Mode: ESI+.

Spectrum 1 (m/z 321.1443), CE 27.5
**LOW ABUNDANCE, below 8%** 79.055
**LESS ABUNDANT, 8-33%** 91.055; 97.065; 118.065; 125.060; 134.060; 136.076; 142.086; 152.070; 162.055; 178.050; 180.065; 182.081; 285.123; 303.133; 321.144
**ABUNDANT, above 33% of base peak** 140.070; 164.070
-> Fragment formulas: 303.133 C16H19N2O4+, 182.081 C9H12NO3+, 164.070 C9H10NO2+, 162.055 C9H8NO2+, 152.070 C8H10NO2+, 140.070 C7H10NO2+. Ion C16H21N2O5+, likely [M+H]+ of C16H20N2O5; structure open. Likely class: Pyridines and derivatives.

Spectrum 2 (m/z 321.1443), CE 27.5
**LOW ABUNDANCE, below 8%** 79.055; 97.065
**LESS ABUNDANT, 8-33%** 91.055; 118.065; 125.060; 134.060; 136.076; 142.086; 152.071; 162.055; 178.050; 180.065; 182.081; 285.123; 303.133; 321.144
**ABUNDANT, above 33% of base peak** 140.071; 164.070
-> Fragments: 303.133 C16H19N2O4+, 182.081 C9H12NO3+, 164.070 C9H10NO2+, 162.055 C9H8NO2+, 142.086 C7H12NO2+, 140.071 C7H10NO2+. Ion C16H21N2O5+, likely [M+H]+ of C16H20N2O5; structure open. Likely class: Pyridines and derivatives.

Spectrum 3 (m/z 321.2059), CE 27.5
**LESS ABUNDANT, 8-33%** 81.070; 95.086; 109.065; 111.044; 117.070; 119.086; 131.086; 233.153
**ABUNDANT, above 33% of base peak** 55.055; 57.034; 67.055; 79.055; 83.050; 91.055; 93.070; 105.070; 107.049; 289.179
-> Assigned ions: 107.049 C7H7O+, 91.055 C7H7+, 83.050 C5H7O+, 57.034 C3H5O+. The ion is C19H29O4+.
Chance of each structure for C19H28O4 [M+H]+: CCC(=O)C=CC1=C(CCCCCCCC(=O)OC)C(=O)CC1 (0.11) | CCC1=C(C=CC(=O)CCCCCCCC(=O)OC)CCC1=O (0.08) | none of these (0.81)

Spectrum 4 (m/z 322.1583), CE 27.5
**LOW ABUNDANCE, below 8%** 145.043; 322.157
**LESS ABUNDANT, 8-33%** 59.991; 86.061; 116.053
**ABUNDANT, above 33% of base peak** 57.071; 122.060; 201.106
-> Fragments: 201.106 C9H17N2OS+, 122.060 C7H8NO+, 57.071 C4H9+. Ion C16H24N3O2S+, likely [M+H]+ of C16H23N3O2S; structure open. Likely class: Azolidines.
Chance of each structure for C16H23N3O2S [M+H]+: CC(C)N1C(=O)N(c2ccc(O)cc2)CSC1=NC(C)(C)C (0.21) | CC(C)N1C(=O)N(c2cccc(O)c2)CSC1=NC(C)(C)C (in silico) (0.05) | none of these (0.74)

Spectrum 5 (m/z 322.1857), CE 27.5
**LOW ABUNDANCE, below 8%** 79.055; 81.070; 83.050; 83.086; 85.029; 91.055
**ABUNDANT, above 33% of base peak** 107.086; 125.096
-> Fragments: 125.096 C8H13O+, 107.086 C8H11+, 85.029 C4H5O2+, 79.055 C6H7+. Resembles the [M+NH4]+ spectrum of 2-(hydroxymethyl)-6-(6-hydroxy-6-methyl-3-propan-2-ylcyclohex-3-en-1-yl)oxyoxane-3,4,5-triol (CC(C)C1=CCC(C)(O)C(OC2OC(CO)C(O)C(O)C2O)C1, m/z 350.2173); the precursor differs by -C2H4. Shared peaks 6, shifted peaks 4. Likely C14H24O7, observed as [M+NH4]+. The scaffold is a hypothesis.

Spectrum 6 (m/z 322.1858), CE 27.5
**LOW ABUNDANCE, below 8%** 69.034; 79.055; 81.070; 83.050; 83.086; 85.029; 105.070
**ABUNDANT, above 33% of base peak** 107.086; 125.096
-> Fragment formulas: 125.096 C8H13O+, 107.086 C8H11+, 79.055 C6H7+. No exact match. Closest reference: 2-(hydroxymethyl)-6-(6-hydroxy-6-methyl-3-propan-2-ylcyclohex-3-en-1-yl)oxyoxane-3,4,5-triol, CC(C)C1=CCC(C)(O)C(OC2OC(CO)C(O)C(O)C2O)C1 ([M+NH4]+ 350.2173), shifted by -28.0313 (-C2H4). 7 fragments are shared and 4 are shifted. Likely C14H24O7, observed as [M+NH4]+. The link is tentative.

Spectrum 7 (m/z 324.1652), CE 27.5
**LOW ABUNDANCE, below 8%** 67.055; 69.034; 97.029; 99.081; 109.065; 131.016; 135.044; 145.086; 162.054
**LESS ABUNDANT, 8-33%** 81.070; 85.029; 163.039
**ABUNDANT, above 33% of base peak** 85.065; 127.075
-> Ion C13H26NO8+, likely [M+NH4]+ of C13H22O8; structure open.

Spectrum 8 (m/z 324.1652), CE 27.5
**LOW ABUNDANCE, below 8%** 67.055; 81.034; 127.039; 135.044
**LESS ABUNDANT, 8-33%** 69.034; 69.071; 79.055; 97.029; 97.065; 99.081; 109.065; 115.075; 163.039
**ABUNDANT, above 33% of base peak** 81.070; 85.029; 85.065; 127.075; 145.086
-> Assigned ions: 127.075 C7H11O2+, 115.075 C6H11O2+, 109.065 C7H9O+, 85.065 C5H9O+, 85.029 C4H5O2+, 81.070 C6H9+. Level 3: related to the [M+NH4]+ ion of 2-methylidene-4-[(2R,3R,4S,5S,6R)-3,4,5-trihydroxy-6-(hydroxymethyl)oxan-2-yl]oxybutanoic acid, C=C(CCOC1OC(CO)C(O)C(O)C1O)C(=O)O, with +C2H4 (+28.0313 Da). (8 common, 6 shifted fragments) That gives C13H22O8 ([M+NH4]+). The link is tentative.

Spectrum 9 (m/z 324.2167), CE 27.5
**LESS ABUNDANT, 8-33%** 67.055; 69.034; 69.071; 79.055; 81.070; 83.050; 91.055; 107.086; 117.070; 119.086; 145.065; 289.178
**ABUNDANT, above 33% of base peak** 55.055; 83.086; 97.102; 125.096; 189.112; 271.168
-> Assigned ions: 125.096 C8H13O+, 97.102 C7H13+, 55.055 C4H7+. The ion is C18H30NO4+. Likely class: Fatty Acyls.

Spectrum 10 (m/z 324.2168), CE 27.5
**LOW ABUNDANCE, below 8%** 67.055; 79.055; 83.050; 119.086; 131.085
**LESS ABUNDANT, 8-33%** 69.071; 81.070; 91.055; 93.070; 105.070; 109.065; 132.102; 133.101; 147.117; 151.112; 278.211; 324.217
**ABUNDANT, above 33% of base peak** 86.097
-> Neutral losses: CH2O2 (formic acid (or H2O + CO)) to 278.211. Diagnostic: 86.097 leucine/isoleucine immonium. [M+H]+, C18H29NO4, CCC=CCC1C(=O)CCC1CC(=O)NC(C(=O)O)C(C)CC, JA-L-Ile [level 2] Isomers are not excluded. Compound class: Organic acids and derivatives / Carboxylic acids and derivatives.

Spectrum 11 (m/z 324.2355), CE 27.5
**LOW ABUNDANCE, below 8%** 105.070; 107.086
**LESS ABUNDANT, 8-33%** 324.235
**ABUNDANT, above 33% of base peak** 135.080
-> Main product ions: 135.080 C9H11O+, 107.086 C8H11+. Formula only (level 4): C19H33NOS, [M+H]+.

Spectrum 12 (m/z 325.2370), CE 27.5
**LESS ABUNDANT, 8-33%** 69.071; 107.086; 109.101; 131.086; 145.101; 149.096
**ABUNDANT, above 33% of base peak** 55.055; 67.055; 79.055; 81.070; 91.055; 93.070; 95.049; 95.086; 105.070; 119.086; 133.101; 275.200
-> Fragment formulas: 105.070 C8H9+, 93.070 C7H9+, 91.055 C7H7+, 81.070 C6H9+, 79.055 C6H7+, 67.055 C5H7+. The ion is C19H33O4+.

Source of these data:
Organism listed for the study: Alsophila spinulosa
Instrument: Q Exactive
Title: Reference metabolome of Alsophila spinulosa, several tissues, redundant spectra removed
